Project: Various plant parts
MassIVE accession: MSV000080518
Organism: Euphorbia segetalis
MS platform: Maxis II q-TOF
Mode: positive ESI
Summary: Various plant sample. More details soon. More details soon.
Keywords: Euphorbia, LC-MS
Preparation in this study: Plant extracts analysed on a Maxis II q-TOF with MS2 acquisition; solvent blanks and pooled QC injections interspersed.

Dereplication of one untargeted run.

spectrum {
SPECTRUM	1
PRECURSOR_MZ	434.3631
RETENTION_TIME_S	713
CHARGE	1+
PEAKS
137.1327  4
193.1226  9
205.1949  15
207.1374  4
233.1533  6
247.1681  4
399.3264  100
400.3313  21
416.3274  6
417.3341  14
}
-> The ion is C27H48NO3+. (p = 1.00).
Annotated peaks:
- m/z 137.1327 C10H17+
- m/z 193.1226 C12H17O2+
- m/z 205.1949 C15H25+
- m/z 233.1533 C15H21O2+
- m/z 247.1681 C16H23O2+
- m/z 399.3264 C27H43O2+ loss of H2O + NH3
- m/z 417.3341 C27H45O3+ loss of NH3

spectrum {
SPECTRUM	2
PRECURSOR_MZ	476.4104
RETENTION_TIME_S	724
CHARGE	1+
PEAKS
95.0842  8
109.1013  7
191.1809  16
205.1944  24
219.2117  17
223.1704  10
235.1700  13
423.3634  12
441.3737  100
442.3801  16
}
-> Likely formula C30H50O3 ([M+NH4]+, ion C30H54NO3+). (p = 0.98).
Annotated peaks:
- m/z 109.1013 C8H13+
- m/z 205.1944 C15H25+
- m/z 441.3737 C30H49O2+ loss of H2O + NH3
- m/z 442.3801 C30H50O2+•

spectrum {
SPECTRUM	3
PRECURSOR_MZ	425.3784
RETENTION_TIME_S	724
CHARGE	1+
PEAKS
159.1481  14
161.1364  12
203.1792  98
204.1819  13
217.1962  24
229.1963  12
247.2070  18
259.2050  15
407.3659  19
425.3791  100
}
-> The ion is C30H49O+. Class: Prenol lipids. (p = 1.00).
Annotated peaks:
- m/z 203.1792 C15H23+
- m/z 259.2050 C18H27O+
- m/z 407.3659 C30H47+ loss of H2O
- m/z 425.3791 C30H49O+ (precursor)
Possible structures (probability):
- Protopanaxadiol, CC(C)=CCCC(C)(O)C1CCC2(C)C1C(O)CC1C3(C)CCC(O)C(C)(C)C3CCC12C as [M+H-2H2O]+: 0.24
- Arnidiol, C=C1CCC2(C)C(O)CC3(C)C(CCC4C5(C)CCC(O)C(C)(C)C5CCC43C)C2C1C as [M+H-H2O]+: 0.06
- Betulin, C=C(C)C1CCC2(CO)CCC3(C)C(CCC4C5(C)CCC(O)C(C)(C)C5CCC43C)C12 as [M+H-H2O]+: 0.05
- something else: 0.65

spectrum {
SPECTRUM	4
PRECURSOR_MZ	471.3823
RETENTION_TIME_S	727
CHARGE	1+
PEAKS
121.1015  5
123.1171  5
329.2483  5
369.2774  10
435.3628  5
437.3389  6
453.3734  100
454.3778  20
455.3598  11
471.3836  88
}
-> Likely formula C31H50O3 ([M+H]+, ion C31H51O3+). (p = 0.91).
Annotated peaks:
- m/z 123.1171 C9H15+
- m/z 329.2483 C22H33O2+
- m/z 369.2774 C25H37O2+
- m/z 435.3628 C31H47O+ loss of 2 H2O
- m/z 437.3389 C30H45O2+ loss of CH6O
- m/z 453.3734 C31H49O2+ loss of H2O
- m/z 471.3836 C31H51O3+ (precursor)

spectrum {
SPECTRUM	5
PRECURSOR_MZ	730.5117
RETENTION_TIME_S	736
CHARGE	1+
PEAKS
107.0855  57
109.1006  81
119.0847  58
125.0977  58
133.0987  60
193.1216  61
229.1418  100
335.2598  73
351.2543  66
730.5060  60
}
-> The ion is C39H72NO11+. (p = 0.97).
Annotated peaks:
- m/z 107.0855 C8H11+
- m/z 109.1006 C8H13+
- m/z 119.0847 C9H11+
- m/z 193.1216 C12H17O2+
- m/z 229.1418 C12H21O4+
- m/z 335.2598 C24H33N+•
- m/z 351.2543 C24H33NO+•
- m/z 730.5060 C39H72NO11+ (precursor)

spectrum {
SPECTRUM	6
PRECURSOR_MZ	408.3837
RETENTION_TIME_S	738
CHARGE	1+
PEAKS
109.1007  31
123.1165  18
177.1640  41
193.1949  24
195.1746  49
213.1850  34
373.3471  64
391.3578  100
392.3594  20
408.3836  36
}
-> The ion is C26H50NO2+. (p = 0.99).
Annotated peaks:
- m/z 109.1007 C8H13+
- m/z 123.1165 C9H15+
- m/z 177.1640 C13H21+
- m/z 193.1949 C14H25+
- m/z 195.1746 C13H23O+
- m/z 213.1850 C13H25O2+
- m/z 373.3471 C26H45O+ loss of H2O + NH3
- m/z 391.3578 C26H47O2+ loss of NH3
- m/z 408.3836 C26H50NO2+ (precursor)

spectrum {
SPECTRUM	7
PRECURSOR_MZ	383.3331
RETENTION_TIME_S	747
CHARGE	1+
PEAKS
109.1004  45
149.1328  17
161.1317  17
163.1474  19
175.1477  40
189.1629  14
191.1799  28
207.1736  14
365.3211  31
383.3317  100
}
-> The ion is C27H43O+. (p = 0.99).
Annotated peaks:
- m/z 109.1004 C8H13+
- m/z 149.1328 C11H17+
- m/z 161.1317 C12H17+
- m/z 163.1474 C12H19+
- m/z 175.1477 C13H19+
- m/z 189.1629 C14H21+
- m/z 191.1799 C14H23+
- m/z 207.1736 C14H23O+
- m/z 365.3211 C27H41+ loss of H2O
- m/z 383.3317 C27H43O+ (precursor)

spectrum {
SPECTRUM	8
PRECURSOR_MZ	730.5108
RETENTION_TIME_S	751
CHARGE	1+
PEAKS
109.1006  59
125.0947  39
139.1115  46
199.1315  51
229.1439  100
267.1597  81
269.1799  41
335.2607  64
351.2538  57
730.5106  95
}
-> The ion is C39H72NO11+. (p = 0.97).
Annotated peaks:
- m/z 109.1006 C8H13+
- m/z 139.1115 C9H15O+
- m/z 199.1315 C11H19O3+
- m/z 229.1439 C12H21O4+
- m/z 267.1597 C15H23O4+
- m/z 335.2607 C24H33N+•
- m/z 351.2538 C21H35O4+
- m/z 730.5106 C39H72NO11+ (precursor)

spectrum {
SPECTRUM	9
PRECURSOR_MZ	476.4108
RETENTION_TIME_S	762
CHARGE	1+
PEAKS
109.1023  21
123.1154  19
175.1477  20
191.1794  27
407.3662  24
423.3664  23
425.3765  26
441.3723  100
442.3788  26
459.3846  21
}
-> Likely formula C30H50O3 ([M+NH4]+, ion C30H54NO3+). (p = 0.97).
Annotated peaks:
- m/z 175.1477 C13H19+
- m/z 191.1794 C14H23+
- m/z 441.3723 C30H49O2+ loss of H2O + NH3
- m/z 442.3788 C30H50O2+•

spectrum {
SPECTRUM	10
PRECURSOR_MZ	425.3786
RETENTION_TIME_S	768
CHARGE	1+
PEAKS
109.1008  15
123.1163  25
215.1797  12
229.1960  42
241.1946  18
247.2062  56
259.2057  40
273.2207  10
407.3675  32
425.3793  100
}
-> The ion is C30H49O+. (p = 1.00).
Annotated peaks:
- m/z 109.1008 C8H13+
- m/z 123.1163 C9H15+
- m/z 215.1797 C16H23+
- m/z 241.1946 C18H25+
- m/z 247.2062 C17H27O+
- m/z 259.2057 C18H27O+
- m/z 273.2207 C19H29O+
- m/z 407.3675 C30H47+ loss of H2O
- m/z 425.3793 C30H49O+ (precursor)

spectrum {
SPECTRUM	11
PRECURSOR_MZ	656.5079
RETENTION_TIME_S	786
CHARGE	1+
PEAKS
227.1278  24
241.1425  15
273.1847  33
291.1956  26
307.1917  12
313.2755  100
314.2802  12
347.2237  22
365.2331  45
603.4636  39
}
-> The ion is C37H70NO8+. (p = 0.98).
Annotated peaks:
- m/z 227.1278 C12H19O4+
- m/z 241.1425 C13H21O4+
- m/z 273.1847 C18H25O2+
- m/z 291.1956 C18H27O3+
- m/z 307.1917 C21H25NO+•
- m/z 313.2755 C22H35N+•
- m/z 347.2237 C24H29NO+•

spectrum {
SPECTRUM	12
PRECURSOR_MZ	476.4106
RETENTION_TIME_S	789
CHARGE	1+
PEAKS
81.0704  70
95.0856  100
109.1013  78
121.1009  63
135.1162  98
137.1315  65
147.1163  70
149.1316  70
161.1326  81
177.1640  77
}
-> Likely formula C30H50O3 ([M+NH4]+, ion C30H54NO3+). Class: Prenol lipids. (p = 0.95).
Annotated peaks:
- m/z 81.0704 C6H9+
- m/z 95.0856 C7H11+
- m/z 109.1013 C8H13+
- m/z 135.1162 C10H15+
- m/z 137.1315 C10H17+
- m/z 147.1163 C11H15+
- m/z 149.1316 C11H17+
- m/z 161.1326 C12H17+
- m/z 177.1640 C13H21+

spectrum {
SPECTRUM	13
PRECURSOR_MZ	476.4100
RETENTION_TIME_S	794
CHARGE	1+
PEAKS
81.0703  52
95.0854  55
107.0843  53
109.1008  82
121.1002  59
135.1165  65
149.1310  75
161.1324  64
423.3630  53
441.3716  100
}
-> Likely formula C30H50O3 ([M+NH4]+, ion C30H54NO3+). (p = 0.94).
Annotated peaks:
- m/z 81.0703 C6H9+
- m/z 95.0854 C7H11+
- m/z 107.0843 C8H11+
- m/z 109.1008 C8H13+
- m/z 135.1165 C10H15+
- m/z 161.1324 C12H17+
- m/z 423.3630 C30H47O+ loss of 2 H2O + NH3
- m/z 441.3716 C30H49O2+ loss of H2O + NH3

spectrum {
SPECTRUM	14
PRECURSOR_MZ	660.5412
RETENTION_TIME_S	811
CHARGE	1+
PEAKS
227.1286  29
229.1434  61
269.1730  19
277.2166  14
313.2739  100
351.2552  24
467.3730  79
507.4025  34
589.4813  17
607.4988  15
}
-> The ion is C37H74NO8+. (p = 0.99).
Annotated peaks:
- m/z 229.1434 C12H21O4+
- m/z 269.1730 C15H25O4+
- m/z 277.2166 C18H29O2+
- m/z 313.2739 C19H37O3+
- m/z 351.2552 C24H33NO+•
- m/z 589.4813 C37H65O5+ loss of H9NO3

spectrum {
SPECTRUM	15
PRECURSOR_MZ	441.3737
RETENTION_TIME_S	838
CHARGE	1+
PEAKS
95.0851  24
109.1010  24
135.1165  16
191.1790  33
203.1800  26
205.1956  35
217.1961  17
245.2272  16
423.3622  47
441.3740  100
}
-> The ion is C30H49O2+. (p = 1.00).
Annotated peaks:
- m/z 95.0851 C7H11+
- m/z 109.1010 C8H13+
- m/z 135.1165 C10H15+
- m/z 191.1790 C14H23+
- m/z 205.1956 C15H25+
- m/z 423.3622 C30H47O+ loss of H2O
- m/z 441.3740 C30H49O2+ (precursor)

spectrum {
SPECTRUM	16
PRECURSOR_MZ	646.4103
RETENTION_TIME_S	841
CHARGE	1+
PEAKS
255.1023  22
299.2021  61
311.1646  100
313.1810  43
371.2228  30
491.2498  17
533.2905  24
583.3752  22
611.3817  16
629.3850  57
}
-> The ion is C40H56NO6+. (p = 1.00).
Annotated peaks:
- m/z 311.1646 C20H23O3+
- m/z 313.1810 C23H23N+•
- m/z 371.2228 C26H29NO+•
- m/z 533.2905 C33H41O6+
- m/z 583.3752 C39H51O4+ loss of CH5NO2
- m/z 629.3850 C40H53O6+ loss of NH3

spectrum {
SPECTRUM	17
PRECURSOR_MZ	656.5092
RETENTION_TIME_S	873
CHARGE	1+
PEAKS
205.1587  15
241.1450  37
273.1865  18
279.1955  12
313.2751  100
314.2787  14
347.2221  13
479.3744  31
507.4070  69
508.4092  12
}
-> The ion is C37H70NO8+. (p = 0.99).
Annotated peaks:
- m/z 205.1587 C14H21O+
- m/z 241.1450 C16H19NO+•
- m/z 279.1955 C17H27O3+
- m/z 313.2751 C22H35N+•
- m/z 347.2221 C21H31O4+
- m/z 507.4070 C34H53NO2+•

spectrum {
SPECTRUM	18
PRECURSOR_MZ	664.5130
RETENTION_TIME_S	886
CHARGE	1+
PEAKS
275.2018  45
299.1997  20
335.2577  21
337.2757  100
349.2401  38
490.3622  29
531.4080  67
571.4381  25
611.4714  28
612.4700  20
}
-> The ion is C39H70NO7+. (p = 0.97).
Annotated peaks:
- m/z 299.1997 C20H27O2+
- m/z 335.2577 C21H35O3+
- m/z 337.2757 C24H35N+•
- m/z 349.2401 C24H31NO+•
- m/z 490.3622 C30H50O5+•
- m/z 531.4080 C36H53NO2+•
- m/z 611.4714 C35H65NO7+•

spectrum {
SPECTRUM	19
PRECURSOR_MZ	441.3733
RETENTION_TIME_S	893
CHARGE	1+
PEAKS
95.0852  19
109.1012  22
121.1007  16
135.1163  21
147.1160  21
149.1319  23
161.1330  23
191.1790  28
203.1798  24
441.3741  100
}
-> The ion is C30H49O2+. Class: Prenol lipids. (p = 1.00).
Annotated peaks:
- m/z 95.0852 C7H11+
- m/z 109.1012 C8H13+
- m/z 135.1163 C10H15+
- m/z 147.1160 C11H15+
- m/z 149.1319 C11H17+
- m/z 161.1330 C12H17+
- m/z 191.1790 C14H23+
- m/z 203.1798 C15H23+
- m/z 441.3741 C30H49O2+ (precursor)

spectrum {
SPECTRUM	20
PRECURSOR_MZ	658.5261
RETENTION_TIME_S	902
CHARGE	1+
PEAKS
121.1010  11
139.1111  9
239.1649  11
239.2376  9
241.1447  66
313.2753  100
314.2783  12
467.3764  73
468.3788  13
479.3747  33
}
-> The ion is C37H72NO8+. (p = 0.97).
Annotated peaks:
- m/z 139.1111 C9H15O+
- m/z 241.1447 C16H19NO+•
- m/z 313.2753 C22H35N+•

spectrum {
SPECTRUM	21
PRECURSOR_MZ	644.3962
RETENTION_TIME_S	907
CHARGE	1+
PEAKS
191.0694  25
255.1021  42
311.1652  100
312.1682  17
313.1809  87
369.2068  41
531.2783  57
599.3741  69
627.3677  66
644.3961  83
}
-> The ion is C40H54NO6+. (p = 0.94).
Annotated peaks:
- m/z 191.0694 C11H11O3+
- m/z 255.1021 C16H15O3+
- m/z 311.1652 C23H21N+•
- m/z 313.1809 C23H23N+•
- m/z 369.2068 C23H29O4+
- m/z 599.3741 C39H51O5+ loss of CH3NO
- m/z 627.3677 C40H51O6+ loss of NH3
- m/z 644.3961 C40H54NO6+ (precursor)

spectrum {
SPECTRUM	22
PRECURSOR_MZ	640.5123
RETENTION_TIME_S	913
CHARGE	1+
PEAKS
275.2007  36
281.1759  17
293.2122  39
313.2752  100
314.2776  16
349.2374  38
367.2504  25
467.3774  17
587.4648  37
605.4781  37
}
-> The ion is C37H70NO7+. (p = 0.97).
Annotated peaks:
- m/z 275.2007 C18H27O2+
- m/z 281.1759 C19H23NO+•
- m/z 293.2122 C21H27N+•
- m/z 313.2752 C22H35N+•
- m/z 349.2374 C21H33O4+
- m/z 587.4648 C37H63O5+ loss of 2 H2O + NH3
- m/z 605.4781 C37H65O6+ loss of H2O + NH3

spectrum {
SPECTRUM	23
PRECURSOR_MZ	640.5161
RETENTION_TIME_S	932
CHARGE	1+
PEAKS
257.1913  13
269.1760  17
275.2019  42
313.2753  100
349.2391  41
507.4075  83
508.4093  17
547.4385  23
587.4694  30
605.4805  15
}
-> The ion is C37H70NO7+. (p = 0.97).
Annotated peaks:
- m/z 269.1760 C18H23NO+•
- m/z 313.2753 C22H35N+•
- m/z 349.2391 C24H31NO+•
- m/z 507.4075 C34H53NO2+•

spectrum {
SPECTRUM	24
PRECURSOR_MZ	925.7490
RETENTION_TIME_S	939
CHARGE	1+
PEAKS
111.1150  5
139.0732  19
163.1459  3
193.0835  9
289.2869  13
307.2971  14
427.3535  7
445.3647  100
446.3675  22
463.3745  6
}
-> The ion is C58H101O8+. This ion alone may not settle the call. (p = 0.96).
Annotated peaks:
- m/z 289.2869 C21H37+
- m/z 445.3647 C29H49O3+

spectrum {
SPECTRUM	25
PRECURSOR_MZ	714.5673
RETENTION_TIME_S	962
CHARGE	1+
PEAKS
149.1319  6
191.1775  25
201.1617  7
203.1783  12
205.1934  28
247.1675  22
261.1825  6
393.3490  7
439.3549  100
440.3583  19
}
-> Likely formula C44H72O6 ([M+NH4]+, ion C44H76NO6+). Class: Prenol lipids. (p = 0.97).
Annotated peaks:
- m/z 149.1319 C11H17+
- m/z 203.1783 C15H23+
- m/z 247.1675 C16H23O2+
- m/z 393.3490 C29H45+
- m/z 439.3549 C30H47O2+

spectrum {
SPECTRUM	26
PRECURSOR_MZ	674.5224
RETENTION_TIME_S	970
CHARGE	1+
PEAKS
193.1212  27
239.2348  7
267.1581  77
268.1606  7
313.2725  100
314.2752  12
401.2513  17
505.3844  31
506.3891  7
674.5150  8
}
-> Likely formula C37H68O9 ([M+NH4]+, ion C37H72NO9+). (p = 0.92).
Annotated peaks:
- m/z 193.1212 C12H17O2+
- m/z 267.1581 C15H23O4+
- m/z 313.2725 C19H37O3+
- m/z 401.2513 C21H37O7+
- m/z 674.5150 C37H72NO9+ (precursor)

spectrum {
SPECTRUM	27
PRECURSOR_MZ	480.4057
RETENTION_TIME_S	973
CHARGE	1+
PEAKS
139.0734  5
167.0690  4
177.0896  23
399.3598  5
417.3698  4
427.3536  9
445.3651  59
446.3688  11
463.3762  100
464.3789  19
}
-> Likely formula C29H50O4 ([M+NH4]+, ion C29H54NO4+). (p = 0.99).
Annotated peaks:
- m/z 177.0896 C11H13O2+
- m/z 399.3598 C28H47O+ loss of CH7NO3
- m/z 445.3651 C29H49O3+ loss of H2O + NH3
- m/z 463.3762 C29H51O4+ loss of NH3
Possible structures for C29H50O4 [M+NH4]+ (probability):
- CC1=C(CCC(C)(O)CCCC(C)CCCC(C)CCCC(C)C)C(=O)C2(C)OC2(C)C1=O: 0.16
- Alpha-Tocospiro A, CC(=O)C1(O)C(C)=C(C)C(=O)C12CCC(C)(CCCC(C)CCCC(C)CCCC(C)C)O2: 0.15
- CC1=C(C)C(=O)C2(CCC(C)(O)CCCC(C)CCCC(C)CCCC(C)C)OC2(C)C1=O: 0.10
- CC1=C2CCC(C)(CCCC(C)CCCC(C)CCCC(C)C)OC23OC3(C)C(C)(O)C1=O: 0.07
- CC(=O)C12OC(C)(CCCC(C)CCCC(C)CCCC(C)C)CCC1(O)C(=O)C(C)=C2C: 0.05
- something else: 0.47

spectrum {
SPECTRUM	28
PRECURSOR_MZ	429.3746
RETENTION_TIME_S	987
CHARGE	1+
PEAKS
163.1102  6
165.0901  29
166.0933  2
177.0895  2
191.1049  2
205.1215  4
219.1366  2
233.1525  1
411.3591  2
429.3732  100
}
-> The ion is C29H49O2+. Class: Prenol lipids. (p = 0.99).
Annotated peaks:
- m/z 165.0901 C10H13O2+
- m/z 205.1215 C13H17O2+
- m/z 219.1366 C14H19O2+
- m/z 233.1525 C15H21O2+
- m/z 429.3732 C29H49O2+ (precursor)
Possible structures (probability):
- Cc1c(C)c2c(c(C)c1O)C=CC(C)(CCCC(C)CCCC(C)CCCC(C)C)O2 as [M+H]+: 0.12
- Tocopherylquinone, CC1=C(C)C(=O)C(CCC(C)(O)CCCC(C)CCCC(C)CCCC(C)C)=C(C)C1=O as [M+H-H2O]+: 0.09
- Cc1c(C)c2c(c(C)c1O)CCC(C)(CCCC(C)CCCC(C)CCCC(C)(C)O)O2 as [M+H-H2O]+: 0.04
- 13-hydroxy-alpha-tocopherol, Cc1c(C)c2c(c(C)c1O)CCC(C)(CCCC(C)CCCC(C)CCCC(C)CO)O2 as [M+H-H2O]+: 0.03
- something else: 0.72

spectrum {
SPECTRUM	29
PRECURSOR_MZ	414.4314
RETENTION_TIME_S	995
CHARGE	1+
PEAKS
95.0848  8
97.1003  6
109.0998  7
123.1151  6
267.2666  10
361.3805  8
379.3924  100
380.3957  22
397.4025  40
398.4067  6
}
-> Likely formula C26H52O2 ([M+NH4]+, ion C26H56NO2+). Class: Fatty Acyls. (p = 0.99).
Annotated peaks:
- m/z 95.0848 C7H11+
- m/z 97.1003 C7H13+
- m/z 361.3805 C26H49+ loss of 2 H2O + NH3
- m/z 379.3924 C26H51O+ loss of H2O + NH3
- m/z 397.4025 C26H53O2+ loss of NH3

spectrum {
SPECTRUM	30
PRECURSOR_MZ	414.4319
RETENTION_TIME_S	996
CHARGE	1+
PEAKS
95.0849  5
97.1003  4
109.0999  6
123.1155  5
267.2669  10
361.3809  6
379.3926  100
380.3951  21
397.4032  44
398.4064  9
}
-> Likely formula C26H52O2 ([M+NH4]+, ion C26H56NO2+). Class: Fatty Acyls. (p = 0.99).
Annotated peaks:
- m/z 95.0849 C7H11+
- m/z 123.1155 C9H15+
- m/z 361.3809 C26H49+ loss of 2 H2O + NH3
- m/z 379.3926 C26H51O+ loss of H2O + NH3
- m/z 397.4032 C26H53O2+ loss of NH3

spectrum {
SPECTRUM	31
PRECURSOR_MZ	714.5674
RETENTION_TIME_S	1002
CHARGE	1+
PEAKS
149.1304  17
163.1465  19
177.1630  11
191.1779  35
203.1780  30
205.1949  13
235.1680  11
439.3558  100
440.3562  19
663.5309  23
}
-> Likely formula C44H72O6 ([M+NH4]+, ion C44H76NO6+). Class: Prenol lipids. (p = 0.96).
Annotated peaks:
- m/z 177.1630 C13H21+
- m/z 203.1780 C15H23+
- m/z 205.1949 C15H25+
- m/z 235.1680 C15H23O2+
- m/z 439.3558 C30H47O2+

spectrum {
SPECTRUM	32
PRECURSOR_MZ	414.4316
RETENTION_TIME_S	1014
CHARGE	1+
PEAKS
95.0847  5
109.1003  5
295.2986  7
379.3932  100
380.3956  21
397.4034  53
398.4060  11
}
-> Likely formula C26H52O2 ([M+NH4]+, ion C26H56NO2+). Class: Fatty Acyls. (p = 0.99).
Annotated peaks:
- m/z 95.0847 C7H11+
- m/z 109.1003 C8H13+
- m/z 379.3932 C26H51O+ loss of H2O + NH3
- m/z 397.4034 C26H53O2+ loss of NH3

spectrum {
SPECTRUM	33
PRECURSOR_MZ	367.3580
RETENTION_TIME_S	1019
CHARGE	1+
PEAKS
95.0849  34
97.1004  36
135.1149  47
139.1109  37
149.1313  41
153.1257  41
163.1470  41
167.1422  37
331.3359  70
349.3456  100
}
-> The ion is C24H47O2+. Class: Fatty Acyls. (p = 1.00).
Annotated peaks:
- m/z 95.0849 C7H11+
- m/z 97.1004 C7H13+
- m/z 139.1109 C9H15O+
- m/z 149.1313 C11H17+
- m/z 163.1470 C12H19+
- m/z 167.1422 C11H19O+
- m/z 331.3359 C24H43+ loss of 2 H2O
- m/z 349.3456 C24H45O+ loss of H2O

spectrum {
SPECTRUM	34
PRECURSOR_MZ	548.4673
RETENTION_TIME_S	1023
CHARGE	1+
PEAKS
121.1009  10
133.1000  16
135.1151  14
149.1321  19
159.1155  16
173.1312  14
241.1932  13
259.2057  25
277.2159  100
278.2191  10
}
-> Likely formula C34H58O4 ([M+NH4]+, ion C34H62NO4+). Class: Fatty Acyls. (p = 0.98).
Annotated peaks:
- m/z 149.1321 C11H17+
- m/z 159.1155 C12H15+
- m/z 173.1312 C13H17+
- m/z 259.2057 C18H27O+
- m/z 277.2159 C18H29O2+

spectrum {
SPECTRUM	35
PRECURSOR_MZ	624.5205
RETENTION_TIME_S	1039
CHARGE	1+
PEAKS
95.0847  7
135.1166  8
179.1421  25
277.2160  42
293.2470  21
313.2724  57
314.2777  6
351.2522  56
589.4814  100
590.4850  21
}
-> Likely formula C37H66O6 ([M+NH4]+, ion C37H70NO6+). Class: Glycerolipids. (p = 0.99).
Annotated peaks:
- m/z 95.0847 C7H11+
- m/z 135.1166 C10H15+
- m/z 179.1421 C12H19O+
- m/z 277.2160 C18H29O2+
- m/z 293.2470 C19H33O2+
- m/z 313.2724 C19H37O3+
- m/z 351.2522 C21H35O4+
- m/z 589.4814 C37H65O5+ loss of H2O + NH3

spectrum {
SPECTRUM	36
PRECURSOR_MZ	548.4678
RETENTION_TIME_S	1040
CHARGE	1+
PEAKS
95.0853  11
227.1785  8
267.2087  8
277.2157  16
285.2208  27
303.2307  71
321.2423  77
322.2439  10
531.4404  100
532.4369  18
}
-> Likely formula C34H58O4 ([M+NH4]+, ion C34H62NO4+). (p = 0.97).
Annotated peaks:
- m/z 95.0853 C7H11+
- m/z 227.1785 C17H23+
- m/z 277.2157 C18H29O2+
- m/z 285.2208 C20H29O+
- m/z 303.2307 C20H31O2+
- m/z 321.2423 C20H33O3+
- m/z 531.4404 C34H59O4+ loss of NH3
- m/z 532.4369 C33H58NO4+ loss of CH4

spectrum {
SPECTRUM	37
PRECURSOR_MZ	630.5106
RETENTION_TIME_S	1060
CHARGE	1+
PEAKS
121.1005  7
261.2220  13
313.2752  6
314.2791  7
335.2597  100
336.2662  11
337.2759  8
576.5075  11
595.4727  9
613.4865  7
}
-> The ion is C39H68NO5+. Class: Glycerolipids. (p = 0.98).
Annotated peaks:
- m/z 335.2597 C24H33N+•
- m/z 336.2662 C24H34N+
- m/z 576.5075 C37H68O4+•
- m/z 595.4727 C39H63O4+ loss of H2O + NH3

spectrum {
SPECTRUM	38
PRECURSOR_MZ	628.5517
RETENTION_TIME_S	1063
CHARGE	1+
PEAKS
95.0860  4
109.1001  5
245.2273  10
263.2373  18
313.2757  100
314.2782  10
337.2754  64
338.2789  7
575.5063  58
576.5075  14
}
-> The ion is C37H74NO6+. (p = 0.99).
Annotated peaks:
- m/z 95.0860 C7H11+
- m/z 109.1001 C8H13+
- m/z 263.2373 C18H31O+
- m/z 313.2757 C22H35N+•
- m/z 337.2754 C24H35N+•
